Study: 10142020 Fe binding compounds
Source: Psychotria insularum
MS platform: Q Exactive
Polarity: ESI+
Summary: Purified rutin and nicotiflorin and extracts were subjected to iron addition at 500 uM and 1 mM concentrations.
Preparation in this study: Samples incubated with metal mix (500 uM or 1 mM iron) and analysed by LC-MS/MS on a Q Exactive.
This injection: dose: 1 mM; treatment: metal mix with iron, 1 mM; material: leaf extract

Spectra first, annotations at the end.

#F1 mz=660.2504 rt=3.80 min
high, >50% | 153.0548 [C8H9O3+]
mid, 10-50% | 319.1179 [C17H19O6+],179.0705 [C10H11O3+]
low, <10% | 147.0442 [C9H7O2+],297.0970
#F2 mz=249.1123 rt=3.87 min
high, >50% | 249.1122 [C14H17O4+ (precursor)]
mid, 10-50% | 159.0802 [C11H11O+ loss of C3H6O3],187.0757 [C12H11O2+ loss of C2H6O2]
low, <10% | 189.0909 [C12H13O2+ loss of C2H4O2],131.0858 [C10H11+],204.0786 [C12H12O3+•],157.0645 [C11H9O+ loss of C3H8O3],129.0700 [C10H9+],161.0966 [C11H13O+ loss of C3H4O3],231.1008,171.0804 [C12H11O+ loss of C2H6O3],221.1177,128.0618,144.0570 [C10H8O+•],205.0852,217.0874
#F3 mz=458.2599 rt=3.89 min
high, >50% | 85.0291 [C4H5O2+],145.0497 [C6H9O4+]
mid, 10-50% | 127.0393 [C6H7O3+],97.0290 [C5H5O2+],163.0601 [C6H11O5+],109.0289 [C6H5O2+]
low, <10% | 91.0396 [C3H7O3+],99.0443 [C5H7O2+],313.7544,81.0342,313.7230
#F4 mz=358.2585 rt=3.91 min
high, >50% | 358.2589 [C19H36NO5+ (precursor)],258.1703 [C13H24NO4+]
mid, 10-50% | 101.0238 [C4H5O3+],218.1389 [C10H20NO4+],201.1125 [C10H17O4+]
low, <10% | 145.0501 [C6H9O4+],102.0918 [C5H12NO+],84.0815 [C5H10N+],85.0652 [C5H9O+],144.0650,184.1698 [C11H22NO+],177.0548,313.7214,313.7530,302.1992,284.1876,123.1171,313.6833
#F5 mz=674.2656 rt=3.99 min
high, >50% | 153.0547 [C8H9O3+]
mid, 10-50% | 333.1334 [C18H21O6+],193.0861 [C11H13O3+]
low, <10% | 161.0598 [C10H9O2+],181.0860 [C10H13O3+],195.0656
#F6 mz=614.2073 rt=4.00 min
high, >50% | 299.0916 [C17H15O5+]
mid, 10-50% | 311.0915 [C18H15O5+],329.1020 [C18H17O6+]
low, <10% | 391.1381 [C20H23O8+],475.1257,283.0977,315.0872
#F7 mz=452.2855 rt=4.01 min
high, >50% | 133.1015 [C10H13+],237.1851 [C15H25O2+]
mid, 10-50% | 219.1750 [C15H23O+],121.1015 [C9H13+],159.1169 [C12H15+],143.1066 [C8H15O2+],151.1120 [C10H15O+],125.0963 [C8H13O+],145.1015 [C11H13+],201.1645 [C15H21+],149.1328 [C11H17+],135.1169 [C10H15+],107.0860 [C8H11+],95.0862 [C7H11+],93.0705 [C7H9+],109.1017 [C8H13+],81.0706 [C6H9+],127.1119 [C8H15O+]
#F8 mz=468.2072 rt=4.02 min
high, >50% | 257.1386 [C13H21O5+],239.1279 [C13H19O4+]
mid, 10-50% | 137.0963 [C9H13O+],165.0913 [C10H13O2+],109.1016 [C8H13+],155.1067 [C9H15O2+],201.1125 [C10H17O4+],183.1022 [C10H15O3+]
low, <10% | 141.0189 [C6H5O4+],147.0807,275.1497,313.7325,177.0915,163.0757,313.6995,433.1717,135.0804,123.0450
#F9 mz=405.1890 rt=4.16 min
high, >50% | 167.0705 [C9H11O3+]
mid, 10-50% | 193.0861 [C11H13O3+],163.0755 [C10H11O2+],373.1035
low, <10% | 161.0596 [C10H9O2+],345.1087,327.0992,131.0492 [C9H7O+],107.0494 [C7H7O+],133.0649 [C9H9O+],181.0861 [C10H13O3+],151.0753 [C9H11O2+],355.1559,299.1020,187.0748,179.0703,105.0702,245.1287
#F10 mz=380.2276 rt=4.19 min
high, >50% | 123.1171 [C9H15+],147.1169 [C11H15+],165.1276 [C11H17O+]
mid, 10-50% | 81.0706 [C6H9+],105.0704 [C8H9+],121.1016 [C9H13+],183.1380 [C11H19O2+]
low, <10% | 137.1326 [C10H17+],107.0861 [C8H11+],85.0293 [C4H5O2+],119.0863 [C9H11+],95.0863 [C7H11+],93.0706,83.0865,91.0550,85.0658,109.0654,365.3569
#F11 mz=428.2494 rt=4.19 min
high, >50% | 85.0291 [C4H5O2+],145.0497 [C6H9O4+],97.0290 [C5H5O2+]
mid, 10-50% | 127.0393 [C6H7O3+],115.0394 [C5H7O3+],163.0601 [C6H11O5+],109.0289 [C6H5O2+],133.0497 [C5H9O4+]
low, <10% | 87.0447 [C4H7O2+],241.0704,223.0598 [C11H11O5+],91.0397 [C3H7O3+],99.0445 [C5H7O2+],81.0345 [C5H5O+],295.1033,279.1818,259.0826,193.0503
#F12 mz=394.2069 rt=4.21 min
high, >50% | 215.1280 [C11H19O4+],197.1175 [C11H17O3+],123.1172 [C9H15+]
mid, 10-50% | 151.1119 [C10H15O+],179.1070 [C11H15O2+],169.1224 [C10H17O2+],81.0705 [C6H9+]
low, <10% | 133.1015 [C10H13+],161.0966,109.1015 [C8H13+],127.0391,93.0703 [C7H9+],107.0860 [C8H11+],109.0651 [C7H9O+],153.1273 [C10H17O+],99.0444 [C5H7O2+],85.0289,95.0860 [C7H11+]
#F13 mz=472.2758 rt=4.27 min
high, >50% | 85.0291 [C4H5O2+],145.0497 [C6H9O4+]
mid, 10-50% | 127.0393 [C6H7O3+],97.0289 [C5H5O2+],163.0602 [C6H11O5+],109.0290 [C6H5O2+]
low, <10% | 91.0394 [C3H7O3+],99.0446 [C5H7O2+],81.0342,313.7571,313.7272
#F14 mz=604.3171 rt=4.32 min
high, >50% | 115.0393 [C5H7O3+],97.0290 [C5H5O2+],133.0499 [C5H9O4+],85.0291 [C4H5O2+]
mid, 10-50% | 145.0496 [C6H9O4+],87.0447 [C4H7O2+],127.0394 [C6H7O3+],295.1022 [C11H19O9+]
low, <10% | 163.0609 [C6H11O5+],259.0826 [C11H15O7+],223.0607 [C11H11O5+],313.7452,277.0922 [C11H17O8+],241.0713 [C11H13O6+],313.7760,109.0291 [C6H5O2+],99.0445 [C5H7O2+],169.0502
#F15 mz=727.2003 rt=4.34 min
high, >50% | 147.0441 [C9H7O2+],163.0391 [C9H7O3+],165.0547 [C9H9O3+],273.0761 [C15H13O5+]
mid, 10-50% | 447.1084 [C25H19O8+],301.0710 [C16H13O6+],295.0607 [C17H11O5+],247.0615 [C13H11O5+],267.0652 [C16H11O4+],137.0598 [C8H9O2+],139.0391 [C7H7O3+],337.0697,193.0496 [C10H9O4+],255.0658 [C15H11O4+],345.0943,241.0487,387.0886 [C23H15O6+],283.0603 [C16H11O5+]
#F16 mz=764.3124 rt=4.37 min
high, >50% | 369.1333 [C21H21O6+],337.1072 [C20H17O5+]
mid, 10-50% | 175.0755 [C11H11O2+],167.0706 [C9H11O3+],351.1231 [C21H19O5+],319.0954,339.1223 [C20H19O5+],357.1339 [C20H21O6+],193.0861 [C11H13O3+],309.1118 [C19H17O4+]
low, <10% | 153.0546 [C8H9O3+],291.1011 [C19H15O3+],311.1287 [C19H19O4+],313.7511,341.1405 [C20H21O5+],321.1126 [C20H17O4+],325.1076 [C19H17O5+],355.1540 [C21H23O5+]
#F17 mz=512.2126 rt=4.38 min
high, >50% | 153.0548 [C8H9O3+]
mid, 10-50% | 333.1334 [C18H21O6+],193.0860 [C11H13O3+]
low, <10% | 161.0596 [C10H9O2+],181.0860 [C10H13O3+]
#F18 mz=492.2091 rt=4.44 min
high, >50% | 161.0963 [C11H13O+],99.0447 [C5H7O2+],179.1069 [C11H15O2+]
mid, 10-50% | 105.0704 [C8H9+],133.1015 [C10H13+],163.1119 [C11H15O+],189.0911 [C12H13O2+],207.1021 [C12H15O3+]
low, <10% | 383.1352 [C18H23O9+],133.0652 [C9H9O+],175.0600 [C7H11O5+],281.1387 [C15H21O5+],313.7464,151.0759,299.1492,141.0184,119.0860,97.0291
#F19 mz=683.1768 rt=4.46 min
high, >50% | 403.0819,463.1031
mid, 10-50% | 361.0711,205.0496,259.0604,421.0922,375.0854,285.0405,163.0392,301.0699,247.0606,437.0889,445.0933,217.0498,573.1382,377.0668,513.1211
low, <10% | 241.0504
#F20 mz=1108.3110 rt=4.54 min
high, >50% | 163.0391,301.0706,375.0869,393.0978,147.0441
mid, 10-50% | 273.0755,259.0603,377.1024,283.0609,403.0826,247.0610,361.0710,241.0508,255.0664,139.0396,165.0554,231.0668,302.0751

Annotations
F1 (660.2504): Likely formula C29H38O16 ([M+NH4]+, ion C29H42NO16+). Class: Flavonoids.
F2 (249.1123): Level 3: related to the [M+H-H2O]+ ion of 1-[3-hydroxy-2-(2-hydroxypropan-2-yl)-2,3-dihydro-1-benzofuran-5-yl]ethanone, CC(=O)c1ccc2c(c1)C(O)C(C(C)(C)O)O2, with +CH2O (+30.0106 Da). That gives C14H17O4+. Treat the relationship as a lead only.
F3 (458.2599): Likely formula C19H36O11 ([M+NH4]+, ion C19H40NO11+). Class: Fatty Acyls. Estimated probability 0.98.
Structure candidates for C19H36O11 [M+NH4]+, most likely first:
30% CCCCCCCOC1OC(CO)C(OC2OC(CO)C(O)C(O)C2O)C(O)C1O
6% CCCCCCCOC1OC(COC2OC(CO)C(O)C(O)C2O)C(O)C(O)C1O (in silico)
64% something else
F4 (358.2585): Likely formula C19H35NO5 ([M+H]+, ion C19H36NO5+). Estimated probability 0.97.
Structure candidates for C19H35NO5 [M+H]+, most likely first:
20% CCCCOC(=O)CCC(=O)OCCN1C(C)(C)CC(O)CC1(C)C (in silico)
3% CC(C)COC(=O)CCC(=O)OCCN1C(C)(C)CC(O)CC1(C)C (in silico)
77% something else
F5 (674.2656): Likely formula C30H40O16 ([M+NH4]+, ion C30H44NO16+). Class: Flavonoids.
F6 (614.2073): Composition C27H36NO15+; not identified further.
F7 (452.2855): Likely formula C21H38O9 ([M+NH4]+, ion C21H42NO9+). Estimated probability 0.98.
F8 (468.2072): Likely formula C19H30O12 ([M+NH4]+, ion C19H34NO12+). Class: Fatty Acyls. Estimated probability 0.99.
F9 (405.1890): Composition C22H29O7+; not identified further.
F10 (380.2276): Likely formula C17H30O8 ([M+NH4]+, ion C17H34NO8+). Class: Fatty Acyls. Estimated probability 0.99.
Structure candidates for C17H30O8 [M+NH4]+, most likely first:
6% CC(CCCCCC1CCC(=O)O1)OC1OC(CO)C(O)C(O)C1O (in silico)
4% CCC(CCCC1CC1CC(=O)O)OC1OC(CO)C(O)C(O)C1O
90% something else
F11 (428.2494): Likely formula C18H34O10 ([M+NH4]+, ion C18H38NO10+). Class: Fatty Acyls. Estimated probability 1.00.
F12 (394.2069): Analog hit: Deoxyloganic acid (Not validated) | CC1CCC2C(C(=O)O)=COC(OC3OC(CO)C(O)C(O)C3O)C12 | [M+NH4]+ | delta +16.0313 | +CH4. So [M+NH4]+ of C17H28O9. The scaffold is a hypothesis.
F13 (472.2758): Likely formula C20H38O11 ([M+NH4]+, ion C20H42NO11+). Class: Fatty Acyls. Estimated probability 0.99.
Structure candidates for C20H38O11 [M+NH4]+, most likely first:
18% CCCCCCCCOC1OC(CO)C(OC2OC(CO)C(O)C(O)C2O)C(O)C1O
82% something else
F14 (604.3171): Likely formula C25H46O15 ([M+NH4]+, ion C25H50NO15+). Class: Fatty Acyls.
F15 (727.2003): Likely formula C39H34O14 ([M+H]+, ion C39H35O14+).
F16 (764.3124): Likely formula C37H46O16 ([M+NH4]+, ion C37H50NO16+).
F17 (512.2126): Likely formula C24H30O11 ([M+NH4]+, ion C24H34NO11+). Estimated probability 0.98.
F18 (492.2091): Likely formula C21H30O12 ([M+NH4]+, ion C21H34NO12+).
F19 (683.1768): No annotation.
F20 (1108.3110): Not annotated.
